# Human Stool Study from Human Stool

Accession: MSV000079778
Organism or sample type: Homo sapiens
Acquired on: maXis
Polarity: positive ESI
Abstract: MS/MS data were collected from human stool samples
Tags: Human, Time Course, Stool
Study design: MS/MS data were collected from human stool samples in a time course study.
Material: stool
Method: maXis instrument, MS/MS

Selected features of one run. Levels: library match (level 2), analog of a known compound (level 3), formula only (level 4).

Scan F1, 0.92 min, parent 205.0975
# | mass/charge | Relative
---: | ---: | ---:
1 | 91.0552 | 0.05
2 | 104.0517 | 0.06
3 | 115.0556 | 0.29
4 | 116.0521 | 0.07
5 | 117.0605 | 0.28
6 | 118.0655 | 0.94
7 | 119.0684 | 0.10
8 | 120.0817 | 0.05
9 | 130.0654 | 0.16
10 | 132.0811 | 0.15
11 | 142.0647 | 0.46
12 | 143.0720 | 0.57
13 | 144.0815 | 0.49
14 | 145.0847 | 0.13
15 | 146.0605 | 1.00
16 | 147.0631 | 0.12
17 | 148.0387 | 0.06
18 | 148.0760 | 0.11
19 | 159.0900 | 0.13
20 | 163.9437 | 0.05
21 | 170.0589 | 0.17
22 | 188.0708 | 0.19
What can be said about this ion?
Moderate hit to Tryptophan, NC(Cc1c[nH]c2ccccc12)C(=O)O; C11H12N2O2 as [M+H]+. The formula is firmer than the structure. Belongs to Organoheterocyclic compounds > Indoles and derivatives.
Peak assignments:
91.0552 C7H7+
115.0556 C9H7+ (loss of C2H6N2O2)
118.0655 C8H8N+ (loss of C3H5NO2)
130.0654 C9H8N+ (loss of C2H5NO2)
132.0811 C9H10N+ (loss of C2H3NO2)
142.0647 C10H8N+ (loss of CH5NO2)
143.0720 C10H9N+•
144.0815 C10H10N+ (loss of CH3NO2)
146.0605 C9H8NO+ (loss of C2H5NO)
188.0708 C11H10NO2+ (loss of NH3)

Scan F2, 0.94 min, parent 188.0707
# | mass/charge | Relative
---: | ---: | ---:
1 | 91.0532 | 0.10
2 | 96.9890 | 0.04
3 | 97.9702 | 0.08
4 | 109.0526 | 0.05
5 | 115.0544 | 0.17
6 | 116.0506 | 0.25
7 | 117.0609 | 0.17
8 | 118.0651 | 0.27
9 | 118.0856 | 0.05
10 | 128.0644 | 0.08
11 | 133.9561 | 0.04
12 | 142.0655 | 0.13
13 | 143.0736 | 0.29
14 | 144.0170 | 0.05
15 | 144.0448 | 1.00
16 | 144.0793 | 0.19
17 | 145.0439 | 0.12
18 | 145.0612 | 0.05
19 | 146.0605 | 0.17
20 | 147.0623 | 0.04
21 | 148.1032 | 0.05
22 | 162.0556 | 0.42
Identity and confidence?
The ion is C11H10NO2+. Likely class: Indoles and derivatives. Estimated probability 0.96.
Peak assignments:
91.0532 C7H7+ (loss of C4H3NO2)
115.0544 C9H7+ (loss of C2H3NO2)
116.0506 C8H6N+ (loss of C3H4O2)
118.0651 C8H8N+ (loss of C3H2O2)
142.0655 C10H8N+ (loss of CH2O2)
143.0736 C10H9N+•
144.0448 C9H6NO+ (loss of C2H4O)
146.0605 C9H8NO+ (loss of C2H2O)
162.0556 C9H8NO2+ (loss of C2H2)

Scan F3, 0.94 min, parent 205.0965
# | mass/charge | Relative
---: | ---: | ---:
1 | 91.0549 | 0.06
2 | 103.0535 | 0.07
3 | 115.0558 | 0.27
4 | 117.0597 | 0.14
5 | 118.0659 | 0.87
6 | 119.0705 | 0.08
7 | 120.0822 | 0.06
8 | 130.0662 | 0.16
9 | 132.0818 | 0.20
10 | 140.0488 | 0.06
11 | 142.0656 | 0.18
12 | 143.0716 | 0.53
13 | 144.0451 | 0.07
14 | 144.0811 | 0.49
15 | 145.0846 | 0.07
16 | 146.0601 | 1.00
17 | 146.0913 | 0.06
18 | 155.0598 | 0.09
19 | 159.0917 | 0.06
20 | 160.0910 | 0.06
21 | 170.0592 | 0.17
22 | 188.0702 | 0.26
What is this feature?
Tryptophan, C11H12N2O2, [M+H]+, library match (level 2). SMILES NC(Cc1c[nH]c2ccccc12)C(=O)O. (Indoles and derivatives).
Peak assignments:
91.0549 C7H7+
118.0659 C8H8N+ (piece *c1c[nH]c2ccccc12)
130.0662 C9H8N+ indolylmethyl (quinolinium)
132.0818 C9H10N+ (piece *Cc1c[nH]c2ccccc12)
142.0656 C10H8N+ (loss of CH5NO2)
144.0811 C10H10N+ (loss of CH3NO2)
146.0601 C9H8NO+ (loss of C2H5NO)
159.0917 C10H11N2+ tryptophan immonium
170.0592 C11H8NO+ (loss of H2O + NH3)
188.0702 C11H10NO2+ (loss of NH3)

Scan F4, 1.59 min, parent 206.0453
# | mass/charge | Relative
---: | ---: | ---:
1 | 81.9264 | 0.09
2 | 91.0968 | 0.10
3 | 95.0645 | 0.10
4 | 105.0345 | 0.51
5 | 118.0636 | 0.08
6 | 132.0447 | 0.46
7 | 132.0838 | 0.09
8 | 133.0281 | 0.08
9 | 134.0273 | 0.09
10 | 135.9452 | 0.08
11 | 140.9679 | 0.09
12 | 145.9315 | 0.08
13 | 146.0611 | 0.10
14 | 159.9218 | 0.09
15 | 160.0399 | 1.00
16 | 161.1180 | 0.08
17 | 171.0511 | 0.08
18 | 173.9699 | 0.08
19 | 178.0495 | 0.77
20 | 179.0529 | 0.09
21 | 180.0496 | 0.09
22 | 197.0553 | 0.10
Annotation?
The ion is C10H8NO4+. Estimated probability 1.00.
Peak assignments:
105.0345 C7H5O+
132.0447 C8H6NO+ (loss of C2H2O3)
133.0281 C8H5O2+ (loss of C2H3NO2)
160.0399 C9H6NO2+ (loss of CH2O2)
178.0495 C9H8NO3+ (loss of CO)
Ranked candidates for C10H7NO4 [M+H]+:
6-hydroxykynurenic acid, O=C(O)c1cc(=O)c2cc(O)ccc2[nH]1: 0.10
xanthurenic acid, O=C(O)c1cc(O)c2cccc(O)c2n1: 0.05
none of these: 0.85

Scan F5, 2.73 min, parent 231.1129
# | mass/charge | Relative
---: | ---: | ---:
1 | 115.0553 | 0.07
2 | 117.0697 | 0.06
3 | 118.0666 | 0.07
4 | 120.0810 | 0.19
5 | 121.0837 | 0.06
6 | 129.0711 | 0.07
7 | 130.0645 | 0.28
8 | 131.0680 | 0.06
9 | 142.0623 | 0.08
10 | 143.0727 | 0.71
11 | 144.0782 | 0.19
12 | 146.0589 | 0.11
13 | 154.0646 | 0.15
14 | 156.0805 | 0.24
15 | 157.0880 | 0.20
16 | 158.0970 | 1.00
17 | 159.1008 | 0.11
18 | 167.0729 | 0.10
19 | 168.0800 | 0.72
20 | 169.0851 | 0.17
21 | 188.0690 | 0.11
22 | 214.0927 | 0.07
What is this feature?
Formula C13H14N2O2, ion [M+H]+. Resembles Tetrahydroharman-3-carboxylic acid (CC1NC(C(=O)O)Cc2c1[nH]c1ccccc21) but not peak for peak; possibly an isomer. Class: Alkaloids and derivatives > Harmala alkaloids.
Peak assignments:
117.0697 C9H9+
130.0645 C9H8N+
143.0727 C10H9N+•
154.0646 C11H8N+ (loss of C2H7NO2)
156.0805 C11H10N+ (loss of C2H5NO2)
157.0880 C11H11N+•
158.0970 C11H12N+ (loss of C2H3NO2)
168.0800 C12H10N+ (loss of CH5NO2)

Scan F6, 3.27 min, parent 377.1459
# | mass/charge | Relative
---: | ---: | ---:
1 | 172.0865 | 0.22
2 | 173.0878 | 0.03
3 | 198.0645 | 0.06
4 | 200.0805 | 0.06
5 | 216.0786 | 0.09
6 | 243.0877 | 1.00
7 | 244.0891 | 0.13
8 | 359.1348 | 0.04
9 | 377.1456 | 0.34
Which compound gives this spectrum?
Level 3: C17H20N4O6 | [M+H]+ | Riboflavin or isomer | Cc1cc2nc3c(=O)[nH]c(=O)nc-3n(CC(O)C(O)C(O)CO)c2cc1C. Compound class: Organoheterocyclic compounds > Pteridines and derivatives.
Peak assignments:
172.0865 C10H10N3+
359.1348 C17H19N4O5+ (loss of H2O)
377.1456 C17H21N4O6+ (precursor)

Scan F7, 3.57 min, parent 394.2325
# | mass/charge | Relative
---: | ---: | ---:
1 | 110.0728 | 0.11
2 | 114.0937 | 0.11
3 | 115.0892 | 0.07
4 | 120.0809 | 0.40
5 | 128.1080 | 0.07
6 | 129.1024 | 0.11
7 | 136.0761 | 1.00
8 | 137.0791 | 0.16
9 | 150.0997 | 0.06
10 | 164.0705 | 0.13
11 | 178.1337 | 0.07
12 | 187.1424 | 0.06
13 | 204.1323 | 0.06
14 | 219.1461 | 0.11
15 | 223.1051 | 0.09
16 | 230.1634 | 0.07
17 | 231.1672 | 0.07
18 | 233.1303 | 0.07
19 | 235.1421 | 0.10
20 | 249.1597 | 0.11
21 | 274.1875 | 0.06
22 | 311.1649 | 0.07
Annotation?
Ion C20H32N3O5+, likely [M+H]+ of C20H31N3O5; structure open. Estimated probability 0.91.
Peak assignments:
120.0809 C8H10N+
128.1080 C7H14NO+
129.1024 C6H13N2O+
136.0761 C8H10NO+
164.0705 C9H10NO2+
178.1337 C10H16N3+
233.1303 C13H17N2O2+
249.1597 C14H21N2O2+
Ranked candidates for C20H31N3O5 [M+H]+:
Tyr-Leu-Val, CC(C)CC(NC(=O)C(N)Cc1ccc(O)cc1)C(=O)NC(C(=O)O)C(C)C: 0.06
Tyr-Val-Leu, CC(C)CC(NC(=O)C(NC(=O)C(N)Cc1ccc(O)cc1)C(C)C)C(=O)O: 0.05
none of these: 0.89

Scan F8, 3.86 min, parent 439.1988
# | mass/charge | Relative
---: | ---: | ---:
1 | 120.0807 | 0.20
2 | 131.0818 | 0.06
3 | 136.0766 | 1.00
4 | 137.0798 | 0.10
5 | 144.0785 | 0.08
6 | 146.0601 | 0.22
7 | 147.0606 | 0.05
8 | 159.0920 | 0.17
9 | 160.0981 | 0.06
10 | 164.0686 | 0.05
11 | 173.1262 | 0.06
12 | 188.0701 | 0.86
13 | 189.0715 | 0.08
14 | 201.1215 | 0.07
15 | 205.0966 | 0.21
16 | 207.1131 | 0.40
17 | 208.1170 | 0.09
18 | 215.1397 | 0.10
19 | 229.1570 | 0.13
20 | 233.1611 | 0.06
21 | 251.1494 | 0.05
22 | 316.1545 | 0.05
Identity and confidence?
Ion C23H27N4O5+, likely [M+H]+ of C23H26N4O5; structure open. Estimated probability 0.95.
Peak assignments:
120.0807 C8H10N+
131.0818 C5H11N2O2+
136.0766 C8H10NO+
146.0601 C9H8NO+
159.0920 C10H11N2+
188.0701 C11H10NO2+
205.0966 C11H13N2O2+
207.1131 C11H15N2O2+
215.1397 C10H19N2O3+
229.1570 C14H19N3+•
251.1494 C12H19N4O2+
316.1545 C18H22NO4+
Ranked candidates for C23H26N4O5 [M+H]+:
CC(N)C(=O)NC(Cc1ccc(O)cc1)C(=O)NC(Cc1c[nH]c2ccccc12)C(=O)O: 0.44
none of these: 0.56
